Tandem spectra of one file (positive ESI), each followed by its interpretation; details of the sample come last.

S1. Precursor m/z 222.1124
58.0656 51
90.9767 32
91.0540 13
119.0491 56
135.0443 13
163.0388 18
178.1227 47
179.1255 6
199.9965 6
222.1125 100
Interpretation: Ion formula C12H16NO3+; adduct and structure open. Estimated probability 1.00. RT 0.1 min.
Fragment ions: 58.0656 C3H8N+; 91.0540 C7H7+; 119.0491 C8H7O+; 135.0443 C8H7O2+ (loss of C4H9NO); 163.0388 C9H7O3+ (loss of C3H9N); 178.1227 C11H16NO+ (loss of CO2); 222.1125 C12H16NO3+ precursor
Chance of each structure for C12H16NO3 [M]+: C[N+](C)(C)CC(=O)c1ccc(C(=O)O)cc1 (in silico) 0.09; C[N+](C)(C)C(C(=O)O)C(=O)c1ccccc1 (in silico) 0.07; something else 0.84

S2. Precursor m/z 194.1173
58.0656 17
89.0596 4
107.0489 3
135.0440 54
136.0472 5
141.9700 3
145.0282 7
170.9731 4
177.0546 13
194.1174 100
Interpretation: Ion formula C11H16NO2+; adduct and structure open. Estimated probability 1.00. RT 0.2 min.
Fragment ions: 58.0656 C3H8N+; 107.0489 C7H7O+ (loss of C4H9NO); 135.0440 C8H7O2+ (loss of C3H9N); 194.1174 C11H16NO2+ precursor
Chance of each structure for C11H16NO2 [M]+: (4-carboxyphenyl)methyl-trimethylazanium, C[N+](C)(C)Cc1ccc(C(=O)O)cc1 0.15; something else 0.85

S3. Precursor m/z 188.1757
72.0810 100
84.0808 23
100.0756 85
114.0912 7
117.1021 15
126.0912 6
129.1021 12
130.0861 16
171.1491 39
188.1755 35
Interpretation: Neutral formula C9H21N3O ([M+H]+); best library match N1-Acetylspermidine, SMILES CC(=O)NCCCNCCCCN. A positional isomer or stereoisomer could give the same spectrum. RT 0.3 min.
Fragment ions: 72.0810 C4H10N+ from *CCCCN; 84.0808 C5H10N+; 100.0756 C5H10NO+ from *CCCNC(C)=O; 114.0912 C6H12NO+ (loss of C3H10N2); 117.1021 C5H13N2O+ from *NCCCNC(C)=O; 129.1021 C6H13N2O+ from *CNCCCNC(C)=O; 171.1491 C9H19N2O+ (loss of NH3); 188.1755 C9H22N3O+ precursor

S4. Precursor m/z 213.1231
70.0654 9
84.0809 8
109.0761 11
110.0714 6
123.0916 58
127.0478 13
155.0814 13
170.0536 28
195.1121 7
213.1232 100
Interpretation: Ion formula C10H17N2O3+; adduct and structure open. Estimated probability 0.98. RT 0.3 min.
Fragment ions: 70.0654 C4H8N+; 84.0809 C5H10N+; 109.0761 C6H9N2+; 123.0916 C7H11N2+ (loss of C3H6O3); 155.0814 C7H11N2O2+ (loss of C3H6O); 195.1121 C10H15N2O2+ (loss of H2O); 213.1232 C10H17N2O3+ precursor
Chance of each structure for C10H16N2O3 [M+H]+: Pro-Pro, O=C(O)C1CCCN1C(=O)C1CCCN1 0.23; something else 0.77

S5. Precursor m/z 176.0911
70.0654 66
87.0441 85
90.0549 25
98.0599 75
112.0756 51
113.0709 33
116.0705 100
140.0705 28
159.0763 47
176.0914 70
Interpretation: Ion C7H14NO4+, likely [M+H]+ of C7H13NO4; structure open. Estimated probability 0.96. RT 0.3 min.
Fragment ions: 70.0654 C4H8N+; 87.0441 C4H7O2+ (loss of C3H7NO2); 90.0549 C3H8NO2+ (loss of C4H6O2); 98.0599 C5H8NO+ (loss of C2H6O3); 112.0756 C6H10NO+ (loss of CH2O2 + H2O); 116.0705 C5H10NO2+ (loss of C2H4O2); 140.0705 C7H10NO2+ (loss of 2 H2O); 176.0914 C7H14NO4+ precursor
Chance of each structure for C7H13NO4 [M+H]+: Spermidic acid, O=C(O)CCCNCCC(=O)O 0.15; CC(CC(=O)O)NC(C)C(=O)O 0.05; something else 0.80

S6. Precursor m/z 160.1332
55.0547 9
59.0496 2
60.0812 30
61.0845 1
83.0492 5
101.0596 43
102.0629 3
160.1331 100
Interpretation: Ion formula C8H18NO2+; adduct and structure open. Estimated probability 1.00. RT 0.3 min.
Fragment ions: 55.0547 C4H7+; 60.0812 C3H10N+; 83.0492 C5H7O+ (loss of C3H11NO); 101.0596 C5H9O2+ (loss of C3H9N); 160.1331 C8H18NO2+ precursor

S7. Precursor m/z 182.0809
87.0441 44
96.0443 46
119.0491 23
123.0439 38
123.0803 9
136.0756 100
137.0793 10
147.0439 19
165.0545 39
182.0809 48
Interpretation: C9H11NO3, [M+H]+: Tyrosine or an isomer (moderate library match). NC(Cc1ccc(O)cc1)C(=O)O. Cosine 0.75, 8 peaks. RT 0.3 min.
Fragment ions: 119.0491 C8H7O+ (loss of CH5NO2); 123.0439 C7H7O2+ (loss of C2H5NO); 136.0756 C8H10NO+ (loss of CH2O2); 147.0439 C9H7O2+ (loss of H2O + NH3); 165.0545 C9H9O3+ (loss of NH3); 182.0809 C9H12NO3+ precursor

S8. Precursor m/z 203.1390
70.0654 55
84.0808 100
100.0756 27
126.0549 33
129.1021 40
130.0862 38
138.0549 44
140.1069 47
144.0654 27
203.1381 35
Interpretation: Ion C9H19N2O3+, likely [M+H]+ of C9H18N2O3; structure open. Likely class: Carboxylic acids and derivatives. Estimated probability 0.95. RT 0.4 min.
Fragment ions: 70.0654 C4H8N+; 84.0808 C5H10N+; 100.0756 C5H10NO+; 126.0549 C6H8NO2+ (loss of C3H11NO); 129.1021 C6H13N2O+ (loss of C3H6O2); 130.0862 C6H12NO2+ (loss of C3H7NO); 140.1069 C8H14NO+ (loss of CH5NO2); 144.0654 C6H10NO3+ (loss of C3H9N); 203.1381 C9H19N2O3+ precursor

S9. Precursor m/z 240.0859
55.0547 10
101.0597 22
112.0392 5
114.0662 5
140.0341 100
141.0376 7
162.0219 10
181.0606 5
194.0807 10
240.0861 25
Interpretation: Ion C11H14NO5+, likely [M+H]+ of C11H13NO5; structure open. Estimated probability 0.96. RT 0.4 min.
Fragment ions: 55.0547 C4H7+; 101.0597 C5H9O2+; 112.0392 C5H6NO2+; 140.0341 C6H6NO3+; 194.0807 C10H12NO3+ (loss of CH2O2); 240.0861 C11H14NO5+ precursor

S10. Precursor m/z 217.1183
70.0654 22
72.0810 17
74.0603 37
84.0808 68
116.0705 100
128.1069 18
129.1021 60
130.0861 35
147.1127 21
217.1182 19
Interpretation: Ion C9H17N2O4+, likely [M+H]+ of C9H16N2O4; structure open. Estimated probability 0.96. RT 0.4 min.
Fragment ions: 70.0654 C4H8N+; 72.0810 C4H10N+; 74.0603 C3H8NO+; 84.0808 C5H10N+; 116.0705 C5H10NO2+; 128.1069 C7H14NO+ (loss of C2H3NO3); 129.1021 C6H13N2O+ (loss of C3H4O3); 130.0861 C6H12NO2+ (loss of C3H5NO2); 147.1127 C6H15N2O2+ (loss of C3H2O2); 217.1182 C9H17N2O4+ precursor

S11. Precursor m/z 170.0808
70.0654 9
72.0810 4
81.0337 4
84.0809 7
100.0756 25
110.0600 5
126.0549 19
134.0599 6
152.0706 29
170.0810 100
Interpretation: Ion formula C8H12NO3+; adduct and structure open. Estimated probability 1.00. RT 0.4 min.
Fragment ions: 70.0654 C4H8N+; 72.0810 C4H10N+ (loss of C4H2O3); 81.0337 C5H5O+ (loss of C3H7NO2); 84.0809 C5H10N+ (loss of C3H2O3); 100.0756 C5H10NO+ (loss of C3H2O2); 110.0600 C6H8NO+ (loss of C2H4O2); 126.0549 C6H8NO2+ (loss of C2H4O); 134.0599 C8H8NO+ (loss of 2 H2O); 152.0706 C8H10NO2+ (loss of H2O); 170.0810 C8H12NO3+ precursor

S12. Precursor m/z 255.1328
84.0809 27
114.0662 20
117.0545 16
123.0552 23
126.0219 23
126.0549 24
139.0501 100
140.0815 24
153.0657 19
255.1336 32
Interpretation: Tentative composition C12H19N2O4+. Estimated probability 0.72. RT 0.4 min.
Fragment ions: 84.0809 C5H10N+; 117.0545 C5H9O3+; 123.0552 C6H7N2O+; 126.0549 C6H8NO2+; 139.0501 C6H7N2O2+; 153.0657 C7H9N2O2+; 255.1336 C12H19N2O4+ precursor

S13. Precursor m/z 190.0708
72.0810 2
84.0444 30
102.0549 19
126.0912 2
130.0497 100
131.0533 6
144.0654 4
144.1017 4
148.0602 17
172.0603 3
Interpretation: C7H11NO5, seen as [M+H]+. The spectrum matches N-acetyl-dl-glutamic acid, CC(=O)NC(CCC(=O)O)C(=O)O (MSI level 2). RT 0.4 min.
Fragment ions: 72.0810 C4H10N+; 84.0444 C4H6NO+; 102.0549 C4H8NO2+ (loss of C3H4O3); 130.0497 C5H8NO3+ from *CC(NC(C)=O)C(=O)O; 144.0654 C6H10NO3+ (loss of CH2O2); 148.0602 C5H10NO4+ (loss of C2H2O); 172.0603 C7H10NO4+ (loss of H2O)

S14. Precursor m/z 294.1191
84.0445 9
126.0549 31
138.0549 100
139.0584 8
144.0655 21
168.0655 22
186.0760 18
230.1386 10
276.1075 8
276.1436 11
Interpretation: Neutral formula C11H19NO8 ([M+H]+); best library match N-Acetylmuramic Acid, SMILES CC(O)=NC1C(O)OC(CO)C(O)C1OC(C)C(=O)O. RT 0.4 min.
Fragment ions: 84.0445 C4H6NO+; 126.0549 C6H8NO2+; 138.0549 C7H8NO2+; 144.0655 C6H10NO3+; 168.0655 C8H10NO3+; 186.0760 C8H12NO4+; 276.1075 C11H18NO7+ (loss of H2O)

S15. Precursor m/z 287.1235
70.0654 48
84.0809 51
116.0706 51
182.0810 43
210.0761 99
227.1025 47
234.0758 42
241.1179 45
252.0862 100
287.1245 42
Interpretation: Tentative composition C12H19N2O6+. Estimated probability 0.54. RT 0.4 min.
Fragment ions: 70.0654 C4H8N+; 84.0809 C5H10N+; 116.0706 C5H10NO2+; 182.0810 C9H12NO3+; 210.0761 C10H12NO4+ (loss of C2H7NO2); 227.1025 C10H15N2O4+ (loss of C2H4O2); 234.0758 C12H12NO4+ (loss of 2 H2O + NH3); 241.1179 C11H17N2O4+ (loss of CH2O2); 252.0862 C12H14NO5+ (loss of H2O + NH3); 287.1245 C12H19N2O6+ precursor

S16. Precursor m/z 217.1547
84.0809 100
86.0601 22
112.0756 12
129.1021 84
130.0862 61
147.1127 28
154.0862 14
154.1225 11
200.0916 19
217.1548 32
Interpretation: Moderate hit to Lys-C4:0, CCCC(=O)NC(CCCCN)C(=O)O; C10H20N2O3 as [M+H]+. The formula is firmer than the structure. Alternative with the same formula: C4:0 N-Acyl Lysine (CCCC(=O)NCCCCC(N)C(=O)O). RT 0.4 min.
Fragment ions: 84.0809 C5H10N+; 112.0756 C6H10NO+; 129.1021 C6H13N2O+ (loss of C4H8O2); 130.0862 C6H12NO2+ (loss of C4H9NO); 147.1127 C6H15N2O2+ (loss of C4H6O); 154.1225 C9H16NO+ (loss of CH5NO2); 217.1548 C10H21N2O3+ precursor

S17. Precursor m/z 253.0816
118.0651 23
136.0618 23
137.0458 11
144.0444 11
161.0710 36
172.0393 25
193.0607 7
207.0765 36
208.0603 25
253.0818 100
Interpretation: Ion C11H13N2O5+, likely [M+H]+ of C11H12N2O5; structure open. Estimated probability 0.83. RT 0.4 min.
Fragment ions: 118.0651 C8H8N+; 137.0458 C4H9O5+; 144.0444 C9H6NO+; 161.0710 C9H9N2O+ (loss of C2H4O4); 172.0393 C10H6NO2+ (loss of CH7NO3); 193.0607 C9H9N2O3+ (loss of C2H4O2); 207.0765 C10H11N2O3+ (loss of CH2O2); 208.0603 C10H10NO4+ (loss of CH3NO); 253.0818 C11H13N2O5+ precursor
Chance of each structure for C11H12N2O5 [M+H]+: 2-[(2-aminobenzoyl)amino]butanedioic acid, Nc1ccccc1C(=O)NC(CC(=O)O)C(=O)O 0.10; something else 0.90

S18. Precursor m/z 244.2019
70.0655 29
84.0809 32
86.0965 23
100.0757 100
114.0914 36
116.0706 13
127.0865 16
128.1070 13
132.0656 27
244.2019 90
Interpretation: Ion C12H26N3O2+, likely [M+H]+ of C12H25N3O2; structure open. Estimated probability 0.92. RT 0.4 min.
Fragment ions: 70.0655 C4H8N+; 84.0809 C5H10N+; 86.0965 C5H12N+; 100.0757 C5H10NO+; 114.0914 C6H12NO+; 116.0706 C5H10NO2+; 127.0865 C6H11N2O+; 128.1070 C7H14NO+; 244.2019 C12H26N3O2+ precursor
Chance of each structure for C12H25N3O2 [M+H]+: CCC(=O)NCCCCNCCCNC(C)=O (in silico) 0.06; CC(=O)NCCCCCNCCCNC(C)=O (in silico) 0.06; something else 0.88

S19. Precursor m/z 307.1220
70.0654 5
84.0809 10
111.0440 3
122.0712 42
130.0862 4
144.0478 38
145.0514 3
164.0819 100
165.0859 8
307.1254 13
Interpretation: Ion C14H19N4O2S+, likely [M]+ of C14H19N4O2S; structure open. Estimated probability 0.91. RT 0.4 min.
Fragment ions: 70.0654 C4H8N+; 84.0809 C5H10N+; 122.0712 C6H8N3+; 130.0862 C6H12NO2+; 144.0478 C6H10NOS+; 164.0819 C8H10N3O+; 307.1254 C14H19N4O2S+ precursor
Chance of each structure for C14H19N4O2S [M]+: CC(=O)Nc1nc(C)ncc1C[n+]1csc(CCO)c1C (in silico) 0.20; CC(=O)OCCc1sc[n+](Cc2cnc(C)nc2N)c1C 0.07; something else 0.73

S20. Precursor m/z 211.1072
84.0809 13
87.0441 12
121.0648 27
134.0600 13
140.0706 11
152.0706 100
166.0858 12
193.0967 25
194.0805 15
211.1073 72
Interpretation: Ion formula C10H15N2O3+; adduct and structure open. Estimated probability 0.99. RT 0.5 min.
Fragment ions: 84.0809 C5H10N+; 87.0441 C4H7O2+; 121.0648 C8H9O+ (loss of C2H6N2O2); 134.0600 C8H8NO+ (loss of C2H7NO2); 140.0706 C7H10NO2+ (loss of C3H5NO); 152.0706 C8H10NO2+ (loss of C2H5NO); 166.0858 C9H12NO2+ (loss of CH3NO); 193.0967 C10H13N2O2+ (loss of H2O); 194.0805 C10H12NO3+ (loss of NH3); 211.1073 C10H15N2O3+ precursor

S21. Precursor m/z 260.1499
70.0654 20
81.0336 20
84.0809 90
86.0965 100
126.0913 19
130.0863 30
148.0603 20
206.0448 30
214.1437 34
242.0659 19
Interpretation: Ion C12H22NO5+, likely [M+H]+ of C12H21NO5; structure open. Estimated probability 0.95. RT 0.5 min.
Fragment ions: 70.0654 C4H8N+; 81.0336 C5H5O+; 84.0809 C5H10N+; 86.0965 C5H12N+; 126.0913 C7H12NO+; 130.0863 C6H12NO2+; 148.0603 C5H10NO4+; 214.1437 C11H20NO3+ (loss of CH2O2)

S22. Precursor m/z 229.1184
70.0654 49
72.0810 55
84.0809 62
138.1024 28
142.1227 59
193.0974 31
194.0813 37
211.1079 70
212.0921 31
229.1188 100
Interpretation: Ion formula C10H17N2O4+; adduct and structure open. Estimated probability 0.99. RT 0.5 min.
Fragment ions: 70.0654 C4H8N+; 72.0810 C4H10N+; 84.0809 C5H10N+; 142.1227 C8H16NO+ (loss of C2HNO3); 193.0974 C10H13N2O2+ (loss of 2 H2O); 194.0813 C10H12NO3+ (loss of H2O + NH3); 211.1079 C10H15N2O3+ (loss of H2O); 212.0921 C10H14NO4+ (loss of NH3); 229.1188 C10H17N2O4+ precursor

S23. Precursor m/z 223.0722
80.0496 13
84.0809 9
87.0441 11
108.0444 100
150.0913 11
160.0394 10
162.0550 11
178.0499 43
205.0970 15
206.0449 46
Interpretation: Ion C10H11N2O4+, likely [M+H]+ of C10H10N2O4; structure open. Estimated probability 0.71. RT 0.5 min.
Fragment ions: 80.0496 C5H6N+; 87.0441 C4H7O2+; 108.0444 C6H6NO+; 160.0394 C9H6NO2+ (loss of CH5NO2); 162.0550 C9H8NO2+ (loss of CH3NO2); 178.0499 C9H8NO3+ (loss of CH3NO); 206.0449 C10H8NO4+ (loss of NH3)

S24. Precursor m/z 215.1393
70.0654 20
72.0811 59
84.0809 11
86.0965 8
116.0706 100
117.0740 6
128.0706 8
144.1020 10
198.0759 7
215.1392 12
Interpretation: Level 3: C10H18N2O3 | [M+H]+ | Valylproline or isomer | CC(C)C(N)C(=O)N1CCCC1C(=O)O. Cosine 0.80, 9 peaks. RT 0.5 min.
Fragment ions: 70.0654 C4H8N+; 72.0811 C4H10N+; 84.0809 C5H10N+; 86.0965 C5H12N+; 116.0706 C5H10NO2+ (loss of C5H9NO); 215.1392 C10H19N2O3+ precursor

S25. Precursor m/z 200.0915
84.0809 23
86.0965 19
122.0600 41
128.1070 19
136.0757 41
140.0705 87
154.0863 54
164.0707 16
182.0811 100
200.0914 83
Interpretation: Ion formula C9H14NO4+; adduct and structure open. Estimated probability 1.00. RT 0.6 min.
Fragment ions: 84.0809 C5H10N+; 86.0965 C5H12N+; 122.0600 C7H8NO+ (loss of C2H6O3); 128.1070 C7H14NO+ (loss of C2O3); 136.0757 C8H10NO+ (loss of CH2O2 + H2O); 140.0705 C7H10NO2+ (loss of C2H4O2); 154.0863 C8H12NO2+ (loss of CH2O2); 164.0707 C9H10NO2+ (loss of 2 H2O); 182.0811 C9H12NO3+ (loss of H2O); 200.0914 C9H14NO4+ precursor

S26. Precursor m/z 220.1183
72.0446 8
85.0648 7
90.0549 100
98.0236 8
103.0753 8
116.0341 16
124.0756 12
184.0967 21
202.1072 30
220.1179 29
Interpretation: C9H17NO5, seen as [M+H]+. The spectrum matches pantothenic acid, CC(C)(CO)C(O)C(=O)NCCC(=O)O (MSI level 2). RT 0.6 min.
Fragment ions: 72.0446 C3H6NO+; 85.0648 C5H9O+; 90.0549 C3H8NO2+; 98.0236 C4H4NO2+; 103.0753 C5H11O2+ from *C(O)C(C)(C)CO; 116.0341 C4H6NO3+ from *C(=O)NCCC(=O)O; 124.0756 C7H10NO+ (loss of C2H8O4); 184.0967 C9H14NO3+ (loss of 2 H2O); 202.1072 C9H16NO4+ (loss of H2O); 220.1179 C9H18NO5+ precursor

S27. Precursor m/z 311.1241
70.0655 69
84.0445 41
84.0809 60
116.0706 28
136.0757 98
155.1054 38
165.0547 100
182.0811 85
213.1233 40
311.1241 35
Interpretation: Best structure, with high confidence: Glutamyltyrosine, NC(CCC(=O)NC(Cc1ccc(O)cc1)C(=O)O)C(=O)O (C14H18N2O6, [M+H]+). Estimated probability 0.90. RT 0.6 min.
Fragment ions: 70.0655 C4H8N+; 84.0445 C4H6NO+; 84.0809 C5H10N+; 116.0706 C5H10NO2+; 136.0757 C8H10NO+ tyrosine immonium; 155.1054 C9H15O2+; 165.0547 C9H9O3+ from *C(Cc1ccc(O)cc1)C(=O)O; 182.0811 C9H12NO3+ from *NC(Cc1ccc(O)cc1)C(=O)O; 213.1233 C10H17N2O3+ (loss of C4H2O3); 311.1241 C14H19N2O6+ precursor
Chance of each structure for C14H18N2O6 [M+H]+: Glutamyltyrosine, NC(CCC(=O)NC(Cc1ccc(O)cc1)C(=O)O)C(=O)O 0.90; something else 0.10

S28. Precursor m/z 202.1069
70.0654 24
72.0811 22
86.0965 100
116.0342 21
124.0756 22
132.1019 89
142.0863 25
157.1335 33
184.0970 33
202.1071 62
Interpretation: Ion formula C9H16NO4+; adduct and structure open. Estimated probability 0.99. RT 0.6 min.
Fragment ions: 70.0654 C4H8N+; 72.0811 C4H10N+; 86.0965 C5H12N+; 116.0342 C4H6NO3+ (loss of C5H10O); 124.0756 C7H10NO+ (loss of C2H6O3); 132.1019 C6H14NO2+ (loss of C3H2O2); 142.0863 C7H12NO2+ (loss of C2H4O2); 184.0970 C9H14NO3+ (loss of H2O); 202.1071 C9H16NO4+ precursor

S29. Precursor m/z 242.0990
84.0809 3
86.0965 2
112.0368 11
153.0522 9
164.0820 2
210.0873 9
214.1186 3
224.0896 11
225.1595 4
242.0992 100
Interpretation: Ion C9H17NNaO5+, likely [M+Na]+ of C9H17NO5; structure open. Estimated probability 1.00. RT 0.6 min.
Fragment ions: 84.0809 C5H10N+; 86.0965 C5H12N+; 112.0368 C3H7NNaO2+; 153.0522 C6H10NaO3+ (loss of C3H7NO2); 224.0896 C9H15NNaO4+ (loss of H2O); 242.0992 C9H17NNaO5+ precursor
Chance of each structure for C9H17NO5 [M+Na]+: pantothenic acid, CC(C)(CO)C(O)C(=O)NCCC(=O)O 0.28; something else 0.72

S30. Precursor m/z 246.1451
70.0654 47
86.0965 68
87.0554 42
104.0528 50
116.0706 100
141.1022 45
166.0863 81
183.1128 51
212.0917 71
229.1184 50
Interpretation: Ion formula C10H20N3O4+; adduct and structure open. Estimated probability 1.00. RT 0.6 min.
Fragment ions: 70.0654 C4H8N+; 86.0965 C5H12N+; 87.0554 C3H7N2O+; 116.0706 C5H10NO2+; 141.1022 C7H13N2O+; 166.0863 C9H12NO2+ (loss of CH8N2O2); 183.1128 C9H15N2O2+ (loss of CH5NO2); 229.1184 C10H17N2O4+ (loss of NH3)

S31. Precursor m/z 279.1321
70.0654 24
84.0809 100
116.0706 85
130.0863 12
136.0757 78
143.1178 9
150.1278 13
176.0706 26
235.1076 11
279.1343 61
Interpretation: Ion C14H19N2O4+, likely [M+H]+ of C14H18N2O4; structure open. Estimated probability 0.74. RT 0.6 min.
Fragment ions: 70.0654 C4H8N+; 84.0809 C5H10N+; 116.0706 C5H10NO2+; 130.0863 C6H12NO2+; 136.0757 C8H10NO+; 143.1178 C7H15N2O+; 150.1278 C10H16N+; 176.0706 C10H10NO2+; 235.1076 C12H15N2O3+ (loss of C2H4O); 279.1343 C14H19N2O4+ precursor
Chance of each structure for C14H18N2O4 [M+H]+: tyrosyl-proline, NC(Cc1ccc(O)cc1)C(=O)N1CCCC1C(=O)O 0.15; something else 0.85

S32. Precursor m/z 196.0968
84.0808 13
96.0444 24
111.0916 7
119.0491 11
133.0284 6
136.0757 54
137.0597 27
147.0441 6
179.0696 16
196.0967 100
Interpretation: Tentative composition C10H14NO3+. Estimated probability 0.74. RT 0.7 min.
Fragment ions: 84.0808 C5H10N+; 96.0444 C5H6NO+; 119.0491 C8H7O+ (loss of C2H7NO2); 133.0284 C8H5O2+ (loss of C2H9NO); 136.0757 C8H10NO+ (loss of C2H4O2); 137.0597 C8H9O2+ (loss of C2H5NO); 147.0441 C9H7O2+ (loss of CH7NO); 179.0696 C10H11O3+ (loss of NH3); 196.0967 C10H14NO3+ precursor

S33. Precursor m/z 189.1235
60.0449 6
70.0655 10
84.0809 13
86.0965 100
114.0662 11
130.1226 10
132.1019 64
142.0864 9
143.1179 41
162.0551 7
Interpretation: Ion C8H17N2O3+, likely [M+H]+ of C8H16N2O3; structure open. Estimated probability 0.92. RT 0.7 min.
Fragment ions: 60.0449 C2H6NO+; 70.0655 C4H8N+; 84.0809 C5H10N+; 86.0965 C5H12N+; 130.1226 C7H16NO+ (loss of CHNO2); 132.1019 C6H14NO2+ (loss of C2H3NO); 142.0864 C7H12NO2+ (loss of CH5NO); 143.1179 C7H15N2O+ (loss of CH2O2)
Chance of each structure for C8H16N2O3 [M+H]+: Gly-Ile, CCC(C)C(NC(=O)CN)C(=O)O 0.15; Gly-Leu, CC(C)CC(NC(=O)CN)C(=O)O 0.12; something else 0.73

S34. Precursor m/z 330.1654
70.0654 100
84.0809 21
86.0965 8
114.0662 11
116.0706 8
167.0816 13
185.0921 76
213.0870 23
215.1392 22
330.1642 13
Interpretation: Ion C14H24N3O6+, likely [M+H]+ of C14H23N3O6; structure open. Estimated probability 0.99. RT 0.7 min.
Fragment ions: 70.0654 C4H8N+; 84.0809 C5H10N+; 86.0965 C5H12N+; 114.0662 C4H8N3O+; 116.0706 C5H10NO2+; 167.0816 C8H11N2O2+; 185.0921 C8H13N2O3+; 213.0870 C9H13N2O4+; 215.1392 C10H19N2O3+; 330.1642 C14H24N3O6+ precursor

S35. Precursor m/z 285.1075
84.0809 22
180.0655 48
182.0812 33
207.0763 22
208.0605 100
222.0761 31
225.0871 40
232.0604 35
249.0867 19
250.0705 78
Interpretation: Ion formula C12H17N2O6+; adduct and structure open. Estimated probability 0.99. RT 0.7 min.
Fragment ions: 84.0809 C5H10N+; 180.0655 C9H10NO3+; 182.0812 C9H12NO3+; 207.0763 C10H11N2O3+ (loss of C2H6O3); 208.0605 C10H10NO4+ (loss of C2H7NO2); 222.0761 C11H12NO4+ (loss of CH5NO2); 225.0871 C10H13N2O4+ (loss of C2H4O2); 232.0604 C12H10NO4+ (loss of 2 H2O + NH3); 249.0867 C12H13N2O4+ (loss of 2 H2O); 250.0705 C12H12NO5+ (loss of H2O + NH3)

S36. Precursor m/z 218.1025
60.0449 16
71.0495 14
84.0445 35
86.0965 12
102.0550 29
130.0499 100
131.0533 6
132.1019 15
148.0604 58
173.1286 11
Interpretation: Ion C9H16NO5+, likely [M+H]+ of C9H15NO5; structure open. Estimated probability 0.96. RT 0.7 min.
Fragment ions: 60.0449 C2H6NO+; 71.0495 C4H7O+; 84.0445 C4H6NO+; 86.0965 C5H12N+; 102.0550 C4H8NO2+; 130.0499 C5H8NO3+ (loss of C4H8O2); 132.1019 C6H14NO2+ (loss of C3H2O3); 148.0604 C5H10NO4+ (loss of C4H6O)
Chance of each structure for C9H15NO5 [M+H]+: 2-(butanoylamino)pentanedioic acid, CCCC(=O)NC(CCC(=O)O)C(=O)O 0.42; something else 0.58

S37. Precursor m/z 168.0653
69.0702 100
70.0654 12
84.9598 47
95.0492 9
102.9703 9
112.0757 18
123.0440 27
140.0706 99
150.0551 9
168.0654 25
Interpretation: Ion formula C8H10NO3+; adduct and structure open. Estimated probability 0.99. RT 0.7 min.
Fragment ions: 69.0702 C5H9+ (loss of C3HNO3); 70.0654 C4H8N+ (loss of C4H2O3); 95.0492 C6H7O+ (loss of C2H3NO2); 112.0757 C6H10NO+ (loss of C2O2); 123.0440 C7H7O2+ (loss of CH3NO); 140.0706 C7H10NO2+ (loss of CO); 150.0551 C8H8NO2+ (loss of H2O); 168.0654 C8H10NO3+ precursor

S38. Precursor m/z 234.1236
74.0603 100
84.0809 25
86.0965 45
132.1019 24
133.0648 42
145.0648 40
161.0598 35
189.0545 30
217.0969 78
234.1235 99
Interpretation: Ion formula C12H16N3O2+; adduct and structure open. Estimated probability 0.98. RT 0.7 min.
Fragment ions: 74.0603 C3H8NO+; 84.0809 C5H10N+; 86.0965 C5H12N+; 133.0648 C9H9O+; 145.0648 C10H9O+ (loss of C2H7N3O); 161.0598 C10H9O2+ (loss of C2H7N3); 217.0969 C12H13N2O2+ (loss of NH3); 234.1235 C12H16N3O2+ precursor

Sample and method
Organism: Mus musculus
Acquired on: Q Exactive
Study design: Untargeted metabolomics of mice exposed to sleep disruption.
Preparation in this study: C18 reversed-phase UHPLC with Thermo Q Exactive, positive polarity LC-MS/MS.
Strain: C57BL/6N
Method: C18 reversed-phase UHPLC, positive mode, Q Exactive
Treatment: sleep disruption (group not specified)
Project: ONR MouseStudy
Keywords: Sleep disruption
